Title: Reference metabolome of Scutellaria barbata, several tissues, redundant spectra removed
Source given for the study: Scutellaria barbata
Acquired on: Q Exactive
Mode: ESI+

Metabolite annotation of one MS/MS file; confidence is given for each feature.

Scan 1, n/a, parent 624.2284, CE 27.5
137.060		999 <C8H9O2+>
175.075		818 <C11H11O2+>
187.075		366 <C12H11O2+>
85.029		252 <C4H5O2+>
127.039		240 <C6H7O3+>
235.096		194 <C13H15O4+>
205.086		176 <C12H13O3+>
311.127		174 <C19H19O4+>
341.137		155
97.029		147 <C5H5O2+>
160.052		142 <C10H8O2+•>
81.034		120 <C5H5O+>
145.050		111 <C6H9O4+>
69.034		105 <C4H5O+>
Result: C29H38NO14+; most likely C29H34O14 as [M+NH4]+. No structure assigned. Class: Lignan glycosides. Confidence 0.98.
Ranked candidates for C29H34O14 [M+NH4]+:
  COc1cc(C2OCC3C(c4ccc(OC5OC(COC(=O)CC(=O)O)C(O)C(O)C5O)c(OC)c4)OCC23)ccc1O (in silico) (0.15)
  something else (0.85)

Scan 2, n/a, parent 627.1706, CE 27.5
301.070		999 <C16H13O6+>
165.055		779 <C9H9O3+>
361.164		617 <C20H25O6+>
286.047		228 <C15H10O6+•>
315.086		126 <C17H15O6+>
379.175		98
300.135		77
128.082		70
183.029		68 <C8H7O5+>
315.159		65 <C19H23O4+>
168.005		63
151.039		62 <C8H7O3+>
309.097		58 <C15H17O7+>
81.034		54 <C5H5O+>
Result: C31H31O14+; most likely C31H30O14 as [M+H]+. No structure assigned. Confidence 0.73.

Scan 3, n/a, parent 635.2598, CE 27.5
124.039		999 <C6H6NO2+>
106.029		169 <C6H4NO+>
635.258		73 <precursor>
80.050		59 <C5H6N+>
96.045		58 <C5H6NO+>
78.034		42 <C5H4N+>
575.238		27
Result: Ion formula C34H39N2O10+; adduct and structure open. Confidence 1.00.

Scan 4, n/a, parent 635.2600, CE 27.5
124.039		999 <C6H6NO2+>
106.029		487 <C6H4NO+>
78.035		200 <C5H4N+>
138.055		162 <C7H8NO2+>
617.249		91 <C34H37N2O9+>
96.045		83 <C5H6NO+>
139.058		73
185.132		71 <C14H17+>
311.164		62 <C20H23O3+>
170.109		60
557.229		57 <C32H33N2O7+>
89.060		56
80.050		42 <C5H6N+>
171.117		32
Result: C34H39N2O10+; most likely C34H38N2O10 as [M+H]+. No structure assigned. Confidence 0.96.
Ranked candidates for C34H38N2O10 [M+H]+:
  Scutebarbatine X, CC(=O)OC(CC1=C(O)C(=O)OC1)C1(C)C2CCC=C(C)C2(C)C(OC(=O)c2cccnc2)C(OC(=O)c2cccnc2)C1(C)O (0.18)
  CC(=O)OC1C(OC(=O)c2cccnc2)C2(C)C(C)=CCC(O)C2C2(C)C(OC(=O)c3cccnc3)CC3(COC(=O)C3)OC12C (0.04)
  something else (0.78)

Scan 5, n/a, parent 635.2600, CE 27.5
124.039		999 <C6H6NO2+>
106.029		487 <C6H4NO+>
78.035		200 <C5H4N+>
138.055		162 <C7H8NO2+>
617.249		91 <C34H37N2O9+>
96.045		83 <C5H6NO+>
139.058		73
185.132		71 <C14H17+>
311.164		62 <C20H23O3+>
170.109		60
557.229		57 <C32H33N2O7+>
89.060		56
80.050		42 <C5H6N+>
171.117		32
Result: C34H39N2O10+; most likely C34H38N2O10 as [M+H]+. No structure assigned. Confidence 0.96.
Ranked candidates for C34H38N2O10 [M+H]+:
  Scutebarbatine X, CC(=O)OC(CC1=C(O)C(=O)OC1)C1(C)C2CCC=C(C)C2(C)C(OC(=O)c2cccnc2)C(OC(=O)c2cccnc2)C1(C)O (0.18)
  CC(=O)OC1C(OC(=O)c2cccnc2)C2(C)C(C)=CCC(O)C2C2(C)C(OC(=O)c3cccnc3)CC3(COC(=O)C3)OC12C (0.04)
  something else (0.78)

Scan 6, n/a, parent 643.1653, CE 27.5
301.070		999 <C16H13O6+>
181.049		794 <C9H9O4+>
286.047		227 <C15H10O6+•>
168.005		81
183.029		70 <C8H7O5+>
325.092		49 <C15H17O8+>
65.039		41 <C5H5+>
186.016		36
81.034		34
140.047		33
171.065		33
85.029		32
153.054		32
302.074		30
Result: Level 4: C31H30O15 | [M+H]+.

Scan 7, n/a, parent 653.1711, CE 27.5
287.055		999 <C15H11O6+>
491.118		131 <C23H23O12+>
288.058		33
449.107		27
Result: C29H33O17+; most likely C29H33O17 as [M]+. No structure assigned. Confidence 0.97.
Ranked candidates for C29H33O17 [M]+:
  CC(=O)OCC1OC(Oc2cc(O)cc3[o+]c(-c4ccc(O)c(O)c4)c(OC4OC(CO)C(O)C(O)C4O)cc23)C(O)C(O)C1O (0.13)
  Cyanidin 3-(6''-acetylglucoside)-5-glucoside, CC(=O)OCC1OC(Oc2cc3c(OC4OC(CO)C(O)C(O)C4O)cc(O)cc3[o+]c2-c2ccc(O)c(O)c2)C(O)C(O)C1O (0.04)
  something else (0.83)

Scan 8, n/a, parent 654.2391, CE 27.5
175.075		999 <C11H11O2+>
137.060		806 <C8H9O2+>
205.086		802 <C12H13O3+>
302.074		578
85.029		511 <C4H5O2+>
167.070		470 <C9H11O3+>
235.096		454 <C13H15O4+>
301.071		450 <C16H13O6+>
177.055		444 <C10H9O3+>
173.060		428 <C11H9O2+>
187.075		390 <C12H11O2+>
127.039		379 <C6H7O3+>
371.149		356 <C21H23O6+>
217.086		315 <C13H13O3+>
Result: C30H40NO15+; most likely C30H36O15 as [M+NH4]+. No structure assigned. Confidence 0.97.

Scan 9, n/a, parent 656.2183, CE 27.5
96.045		999 <C5H6NO+>
85.029		173 <C4H5O2+>
127.039		120 <C6H7O3+>
246.113		115 <C14H16NO3+>
109.029		84 <C6H5O2+>
69.034		83 <C4H5O+>
97.029		69 <C5H5O2+>
81.034		57 <C5H5O+>
145.050		50 <C6H9O4+>
494.165		45 <C23H28NO11+>
656.219		37 <precursor>
87.008		36
231.050		35
105.019		33
Result: Best ion formula, uncertain: C29H38NO16+. Confidence 0.84.

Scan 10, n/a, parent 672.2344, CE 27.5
151.039		999 <C8H7O3+>
313.092		305 <C14H17O8+>
169.050		24
85.029		21
Result: Ion formula C26H42NO19+; adduct and structure open. Confidence 1.00.

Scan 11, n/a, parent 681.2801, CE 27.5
124.039		999 <C6H6NO2+>
105.034		98 <C7H5O+>
313.179		65 <C20H25O3+>
436.212		61 <C26H30NO5+>
80.050		59 <C5H6N+>
681.279		57 <precursor>
96.045		52 <C5H6NO+>
106.029		48 <C6H4NO+>
78.034		25
Result: C39H41N2O9+; most likely C39H40N2O9 as [M+H]+. No structure assigned. Confidence 0.97.
Ranked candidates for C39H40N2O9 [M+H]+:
  CC1=CCC(OC(=O)c2ccccc2)C2C1(C)C(OC(=O)c1cccnc1)C(OC(=O)c1cccnc1)C1(C)OC3(CCC21C)COC(=O)C3 (0.07)
  CC1=CCC(OC(=O)c2cccnc2)C2C1(C)C(OC(=O)c1cccnc1)C(OC(=O)c1ccccc1)C1(C)OC3(CCC21C)COC(=O)C3 (0.05)
  CC1=CCCC2C1(C)C(OC(=O)c1cccnc1)C(OC(=O)c1ccccc1)C1(C)OC3(COC(=O)C3)CC(OC(=O)c3cccnc3)C21C (0.04)
  something else (0.84)

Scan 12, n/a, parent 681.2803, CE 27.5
124.039		999 <C6H6NO2+>
105.034		215 <C7H5O+>
558.248		129 <C33H36NO7+>
80.050		56 <C5H6N+>
96.045		46 <C5H6NO+>
313.179		39
95.050		37
119.086		27
Result: C39H41N2O9+; most likely C39H40N2O9 as [M+H]+. No structure assigned. Confidence 0.96.
Ranked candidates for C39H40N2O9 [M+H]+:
  CC1=CCC(OC(=O)c2ccccc2)C2C1(C)C(OC(=O)c1cccnc1)C(OC(=O)c1cccnc1)C1(C)OC3(CCC21C)COC(=O)C3 (0.07)
  CC1=CCC(OC(=O)c2cccnc2)C2C1(C)C(OC(=O)c1cccnc1)C(OC(=O)c1ccccc1)C1(C)OC3(CCC21C)COC(=O)C3 (0.05)
  CC1=CCCC2C1(C)C(OC(=O)c1cccnc1)C(OC(=O)c1ccccc1)C1(C)OC3(COC(=O)C3)CC(OC(=O)c3cccnc3)C21C (0.04)
  something else (0.84)

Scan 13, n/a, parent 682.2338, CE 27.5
177.055		999 <C10H9O3+>
97.029		731 <C5H5O2+>
145.028		509 <C9H5O2+>
167.034		380 <C8H7O4+>
291.086		312 <C15H15O6+>
117.034		147 <C8H5O+>
245.081		107 <C14H13O4+>
149.023		68 <C8H5O3+>
149.060		59 <C9H9O2+>
157.065		58 <C11H9O+>
93.034		56 <C6H5O+>
217.086		56 <C13H13O3+>
189.091		55 <C12H13O2+>
309.096		54 <C15H17O7+>
Result: Ion formula C31H40NO16+; adduct and structure open. Class: Cinnamic acids and derivatives. Confidence 0.99.

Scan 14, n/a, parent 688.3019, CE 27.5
105.019		999 <C3H5O4+>
85.029		938 <C4H5O2+>
127.039		910 <C6H7O3+>
97.029		562 <C5H5O2+>
231.050		490 <C9H11O7+>
87.008		468 <C3H3O3+>
69.034		441 <C4H5O+>
145.049		388 <C6H9O4+>
109.029		371 <C6H5O2+>
249.060		341 <C9H13O8+>
81.034		227 <C5H5O+>
99.045		128 <C5H7O2+>
213.039		120 <C9H9O6+>
159.029		115 <C6H7O5+>
Result: C28H50NO18+; most likely C28H46O18 as [M+NH4]+. No structure assigned. Confidence 0.96.

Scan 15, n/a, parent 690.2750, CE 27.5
151.039		999 <C8H7O3+>
169.050		104 <C8H9O4+>
331.154		76 <C19H23O5+>
137.060		73 <C8H9O2+>
313.092		71 <C14H17O8+>
295.081		56 <C14H15O7+>
177.091		47 <C11H13O2+>
151.075		46
81.034		43 <C5H5O+>
111.044		33
125.060		33
163.076		28
93.034		27
65.039		25
Result: C34H44NO14+; most likely C34H40O14 as [M+NH4]+. No structure assigned. Confidence 0.97.
Ranked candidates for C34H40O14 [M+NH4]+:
  COc1cc(C(=O)OCC2OC(OCC3c4cc(CCCO)cc(OC)c4OC3c3ccc(O)c(OC)c3)C(O)C(O)C2O)ccc1O (in silico) (0.09)
  Saccharumoside A, COc1cc(C(=O)OCC2OC(Oc3ccc(C4Oc5c(OC)cc(CCCO)cc5C4CO)cc3OC)C(O)C(O)C2O)ccc1O (0.08)
  COc1cc(OC2OC(COC(=O)c3ccc(O)c(OC)c3)C(O)C(O)C2O)cc(C2Oc3c(OC)cc(CCCO)cc3C2CO)c1 (0.07)
  something else (0.76)

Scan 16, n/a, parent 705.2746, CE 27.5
451.175		999 <C26H27O7+>
525.211		789 <C29H33O9+>
267.065		638 <C16H11O4+>
121.029		353 <C7H5O2+>
543.221		269
255.065		205 <C15H11O4+>
433.164		204 <C26H25O6+>
405.169		201 <C25H25O5+>
423.180		161 <C25H27O6+>
469.186		116 <C26H29O8+>
387.159		93 <C25H23O4+>
67.055		84 <C5H7+>
269.080		78
119.049		76 <C8H7O+>
Result: C35H45O15+; most likely C35H44O15 as [M+H]+. No structure assigned. Confidence 0.96.

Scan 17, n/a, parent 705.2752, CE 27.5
451.175		999 <C26H27O7+>
525.212		995 <C29H33O9+>
121.029		459 <C7H5O2+>
267.065		398 <C16H11O4+>
543.222		266 <C29H35O10+>
407.186		193 <C25H27O5+>
405.169		168 <C25H25O5+>
423.179		167 <C25H27O6+>
469.186		156 <C26H29O8+>
255.065		132 <C15H11O4+>
379.190		123 <C24H27O4+>
163.039		118 <C9H7O3+>
433.164		108 <C26H25O6+>
67.019		99 <C4H3O+>
Result: C35H45O15+; most likely C35H44O15 as [M+H]+. No structure assigned. Confidence 0.96.

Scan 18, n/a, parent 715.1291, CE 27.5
539.097		999 <C30H19O10+>
105.034		331 <C7H5O+>
419.039		180
393.060		74 <C21H13O8+>
271.060		73 <C15H11O5+>
540.100		70
95.050		65 <C6H7O+>
307.060		51 <C18H11O5+>
241.049		47 <C14H9O4+>
270.052		46
391.045		41 <C21H11O8+>
335.055		31
269.044		28
363.050		28
Result: C36H27O16+; most likely C36H26O16 as [M+H]+. No structure assigned. Confidence 0.99.

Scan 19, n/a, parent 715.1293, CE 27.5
539.097		999 <C30H19O10+>
105.034		331 <C7H5O+>
419.040		98
271.060		92 <C15H11O5+>
540.101		78
270.052		77
241.050		69 <C14H9O4+>
391.045		62 <C21H11O8+>
95.050		60 <C6H7O+>
307.060		47 <C18H11O5+>
393.060		45 <C21H13O8+>
288.998		44
363.050		37
345.039		28
Result: C36H27O16+; most likely C36H26O16 as [M+H]+. No structure assigned. Confidence 0.99.

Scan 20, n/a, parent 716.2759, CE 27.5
331.154		999 <C19H23O5+>
151.075		360 <C9H11O2+>
137.060		342 <C8H9O2+>
287.127		184 <C17H19O4+>
313.143		154 <C19H21O4+>
189.091		146 <C12H13O2+>
163.075		129 <C10H11O2+>
343.154		115 <C20H23O5+>
227.106		113 <C15H15O2+>
255.101		113 <C16H15O3+>
149.060		74 <C9H9O2+>
253.123		73 <C17H17O2+>
177.091		71 <C11H13O2+>
195.081		70 <C14H11O+>
Result: C32H46NO17+; most likely C32H42O17 as [M+NH4]+. No structure assigned. Confidence 0.99.

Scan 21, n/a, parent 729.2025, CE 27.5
151.039		999 <C8H7O3+>
321.075		95 <C19H13O5+>
291.065		77 <C18H11O4+>
309.075		67 <C18H13O5+>
313.091		67 <C14H17O8+>
363.086		48 <C21H15O6+>
591.149		43 <C31H27O12+>
489.118		37
513.118		36
279.065		33
375.087		30
387.086		27
141.055		25
278.057		24
Result: C35H37O17+; most likely C35H36O17 as [M+H]+. No structure assigned. Confidence 0.97.

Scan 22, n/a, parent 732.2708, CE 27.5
177.055		999 <C10H9O3+>
145.028		800 <C9H5O2+>
325.107		682 <C19H17O5+>
133.028		326 <C8H5O2+>
117.034		319 <C8H5O+>
149.060		231 <C9H9O2+>
175.039		196 <C10H7O3+>
201.054		161 <C12H9O3+>
355.117		146 <C20H19O6+>
137.060		140 <C8H9O2+>
487.160		127
119.049		105 <C8H7O+>
147.044		91 <C9H7O2+>
89.039		80 <C7H5+>
Result: C32H46NO18+; most likely C32H42O18 as [M+NH4]+. No structure assigned. Confidence 1.00.

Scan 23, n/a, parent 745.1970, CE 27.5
151.039		999 <C8H7O3+>
337.071		101 <C19H13O6+>
307.060		83 <C18H11O5+>
325.070		83 <C18H13O6+>
313.094		80
607.145		74 <C31H27O13+>
529.113		52
505.112		48 <C27H21O10+>
379.081		47 <C21H15O7+>
295.058		39
391.082		38
589.135		34
595.144		34
403.081		31
Result: C35H37O18+; most likely C35H36O18 as [M+H]+. No structure assigned. Confidence 0.98.
Ranked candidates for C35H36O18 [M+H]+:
  COc1cc(C(=O)OC2C(c3c(O)c(C4OC(CO)C(O)C(O)C4O)c(O)c4c(=O)cc(-c5ccc(O)cc5)oc34)OC(CO)C(O)C2O)ccc1O (in silico) (0.07)
  COc1cc(C(=O)OC2C(c3c(O)c(C4OC(CO)C(O)C(O)C4O)c4oc(-c5ccc(O)cc5)cc(=O)c4c3O)OC(CO)C(O)C2O)ccc1O (in silico) (0.03)
  something else (0.90)

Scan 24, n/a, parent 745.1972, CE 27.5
271.060		999 <C15H11O5+>
151.039		538 <C8H7O3+>
272.063		38
295.081		36
169.050		35
583.144		32
313.093		30
81.034		27
169.013		21
Result: C35H37O18+; most likely C35H36O18 as [M+H]+. No structure assigned. Class: Tannins. Confidence 0.92.

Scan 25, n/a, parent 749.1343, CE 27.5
587.081		999 <C30H19O13+>
419.076		464 <C23H15O8+>
121.029		344 <C7H5O2+>
169.013		175 <C7H5O5+>
301.034		51 <C15H9O7+>
445.055		51 <C24H13O9+>
588.084		50
187.024		45 <C7H7O6+>
255.029		40
123.008		27
420.080		25
273.038		21
68.998		20
227.034		20
Result: C36H29O18+; most likely C36H28O18 as [M+H]+. No structure assigned. Class: Flavonoids. Confidence 0.92.

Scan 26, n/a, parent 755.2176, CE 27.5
177.055		999 <C10H9O3+>
145.028		657 <C9H5O2+>
117.034		258 <C8H5O+>
321.074		117
339.108		100 <C16H19O8+>
89.039		98 <C7H5+>
291.065		93 <C18H11O4+>
515.134		85 <C29H23O9+>
149.060		82 <C9H9O2+>
279.065		72 <C17H11O4+>
539.133		72
297.076		65 <C17H13O5+>
363.086		59 <C21H15O6+>
617.165		56 <C33H29O12+>
Result: C37H39O17+; most likely C37H38O17 as [M+H]+. No structure assigned. Confidence 0.99.

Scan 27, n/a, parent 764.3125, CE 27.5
153.055		999 <C8H9O3+>
357.133		669 <C20H21O6+>
325.107		533 <C19H17O5+>
339.123		381 <C20H19O5+>
111.044		253 <C6H7O2+>
125.060		227 <C7H9O2+>
110.037		186 <C6H6O2+•>
121.029		174 <C7H5O2+>
65.039		170 <C5H5+>
307.096		149 <C19H15O4+>
167.070		142 <C9H11O3+>
247.097		124 <C14H15O4+>
253.086		116 <C16H13O3+>
297.112		110 <C18H17O4+>
Result: C37H50NO16+; most likely C37H46O16 as [M+NH4]+. No structure assigned. Confidence 0.95.

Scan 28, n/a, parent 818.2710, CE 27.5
163.039		999 <C9H7O3+>
325.092		191 <C15H17O8+>
85.029		104 <C4H5O2+>
145.028		102 <C9H5O2+>
135.044		89 <C8H7O2+>
71.050		76 <C4H7O+>
177.055		55 <C10H9O3+>
117.034		44 <C8H5O+>
97.029		38
137.060		31
89.039		30
129.055		28
69.034		24
164.043		22
Result: C35H48NO21+; most likely C35H44O21 as [M+NH4]+. No structure assigned. Confidence 0.94.

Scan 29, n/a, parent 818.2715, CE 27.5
163.039		999 <C9H7O3+>
339.071		112 <C15H15O9+>
85.029		98 <C4H5O2+>
71.050		86 <C4H7O+>
501.123		86 <C21H25O14+>
145.028		78 <C9H5O2+>
135.044		69 <C8H7O2+>
325.092		31
97.029		29
117.034		25
129.055		24
89.039		20
164.042		20
Result: C35H48NO21+; most likely C35H44O21 as [M+NH4]+. No structure assigned. Confidence 0.93.

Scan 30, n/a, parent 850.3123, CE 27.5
191.070		999 <C11H11O3+>
137.060		715 <C8H9O2+>
151.039		515 <C8H7O3+>
387.143		372 <C21H23O7+>
163.075		335 <C10H11O2+>
131.049		327 <C9H7O+>
233.081		240 <C13H13O4+>
175.075		215 <C11H11O2+>
205.086		186 <C12H13O3+>
379.102		177 <C18H19O9+>
85.029		174 <C4H5O2+>
103.055		165 <C8H7+>
257.081		153 <C15H13O4+>
181.050		149 <C9H9O4+>
Result: C40H52NO19+; most likely C40H48O19 as [M+NH4]+. No structure assigned. Confidence 0.97.

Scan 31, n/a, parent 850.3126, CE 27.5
191.070		999 <C11H11O3+>
137.060		705 <C8H9O2+>
151.039		564 <C8H7O3+>
131.049		365 <C9H7O+>
163.075		340 <C10H11O2+>
387.144		301 <C21H23O7+>
175.075		201 <C11H11O2+>
233.080		189 <C13H13O4+>
103.055		188 <C8H7+>
205.086		188 <C12H13O3+>
181.049		168 <C9H9O4+>
85.029		151 <C4H5O2+>
203.070		134 <C12H11O3+>
229.086		125 <C14H13O3+>
Result: C40H52NO19+; most likely C40H48O19 as [M+NH4]+. No structure assigned. Confidence 0.97.

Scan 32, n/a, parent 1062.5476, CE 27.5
85.029		999 <C4H5O2+>
127.039		966 <C6H7O3+>
105.019		815 <C3H5O4+>
231.050		586 <C9H11O7+>
97.029		509 <C5H5O2+>
87.008		500 <C3H3O3+>
109.029		400 <C6H5O2+>
249.060		350 <C9H13O8+>
145.049		335 <C6H9O4+>
81.034		292 <C5H5O+>
191.179		283 <C14H23+>
437.341		184 <C30H45O2+>
201.164		169 <C15H21+>
213.039		168 <C9H9O6+>
Result: C51H84NO22+; most likely C51H80O22 as [M+NH4]+. No structure assigned. Class: Prenol lipids. Confidence 0.93.
